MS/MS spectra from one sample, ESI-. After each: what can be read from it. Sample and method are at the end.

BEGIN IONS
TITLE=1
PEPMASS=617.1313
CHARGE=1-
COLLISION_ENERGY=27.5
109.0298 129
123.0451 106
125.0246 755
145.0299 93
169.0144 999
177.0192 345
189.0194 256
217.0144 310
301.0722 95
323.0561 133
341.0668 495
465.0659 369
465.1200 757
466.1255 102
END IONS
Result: Likely formula C32H26O13 ([M-H]-, ion C32H25O13-). Estimated probability 0.98.
Peaks:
- 465.1200 C25H21O9-
- 341.0668 C18H13O7-
- 323.0561 C18H11O6-
- 301.0722 C16H13O6-
- 177.0192 C9H5O4-
- 169.0144 C7H5O5-
- 145.0299 C9H5O2-
- 125.0246 C6H5O3-
- 123.0451 C7H7O2-
- 109.0298 C6H5O2-

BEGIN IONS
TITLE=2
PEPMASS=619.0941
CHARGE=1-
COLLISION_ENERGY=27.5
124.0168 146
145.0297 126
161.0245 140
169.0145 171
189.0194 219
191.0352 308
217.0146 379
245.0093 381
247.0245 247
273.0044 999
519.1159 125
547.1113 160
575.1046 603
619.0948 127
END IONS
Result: Ion formula C27H23O17-; adduct and structure open. Estimated probability 1.00.
Peaks:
- 619.0948 C27H23O17- (precursor)
- 575.1046 C26H23O15- loss of CO2
- 547.1113 C25H23O14- loss of C2O3
- 519.1159 C24H23O13- loss of C3O4
- 247.0245 C12H7O6-
- 191.0352 C10H7O4-
- 169.0145 C7H5O5-
- 161.0245 C9H5O3-
- 145.0297 C9H5O2-
- 124.0168 C6H4O3-•

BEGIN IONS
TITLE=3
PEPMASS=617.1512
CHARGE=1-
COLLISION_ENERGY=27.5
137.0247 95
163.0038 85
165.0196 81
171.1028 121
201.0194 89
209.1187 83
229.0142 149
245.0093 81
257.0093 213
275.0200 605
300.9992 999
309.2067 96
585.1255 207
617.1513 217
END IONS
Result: Best ion formula, uncertain: C29H29O15-. Estimated probability 0.63.
Peaks:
- 617.1513 C29H29O15- (precursor)
- 585.1255 C28H25O14- loss of CH4O
- 275.0200 C13H7O7-
- 209.1187 C12H17O3-
- 171.1028 C9H15O3-
- 165.0196 C8H5O4-
- 137.0247 C7H5O3-

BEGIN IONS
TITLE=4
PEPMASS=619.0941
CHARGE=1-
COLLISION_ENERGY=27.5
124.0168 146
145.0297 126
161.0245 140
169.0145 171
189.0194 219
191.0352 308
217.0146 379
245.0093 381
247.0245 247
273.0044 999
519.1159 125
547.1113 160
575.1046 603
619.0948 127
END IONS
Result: Ion formula C27H23O17-; adduct and structure open. Estimated probability 1.00.
Peaks:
- 619.0948 C27H23O17- (precursor)
- 575.1046 C26H23O15- loss of CO2
- 547.1113 C25H23O14- loss of C2O3
- 519.1159 C24H23O13- loss of C3O4
- 247.0245 C12H7O6-
- 191.0352 C10H7O4-
- 169.0145 C7H5O5-
- 161.0245 C9H5O3-
- 145.0297 C9H5O2-
- 124.0168 C6H4O3-•

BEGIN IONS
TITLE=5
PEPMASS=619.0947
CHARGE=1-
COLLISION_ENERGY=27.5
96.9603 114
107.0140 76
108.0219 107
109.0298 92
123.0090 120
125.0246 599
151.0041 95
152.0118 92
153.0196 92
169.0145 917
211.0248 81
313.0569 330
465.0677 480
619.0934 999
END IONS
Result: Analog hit: 1,2,6-Trigalloylglucose | O=C(OCC1OC(OC(=O)c2cc(O)c(O)c(O)c2)C(OC(=O)c2cc(O)c(O)c(O)c2)C(O)C1O)c1cc(O)c(O)c(O)c1 | [M-H]- | delta -15.9949 | -O. 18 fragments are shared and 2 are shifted. That gives C27H24O17 ([M-H]-). Likely change: one oxygen fewer (a deoxy form). The scaffold is a hypothesis.
Peaks:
- 619.0934 C27H23O17- (precursor)
- 465.0677 C20H17O13-
- 313.0569 C13H13O9-
- 211.0248 C9H7O6-
- 169.0145 C7H5O5-
- 153.0196 C7H5O4-
- 152.0118 C7H4O4-•
- 125.0246 C6H5O3-
- 109.0298 C6H5O2-
- 108.0219 C6H4O2-•

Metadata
Source given for the study: Persicaria chinensis
Mass spectrometer: Q Exactive
Study: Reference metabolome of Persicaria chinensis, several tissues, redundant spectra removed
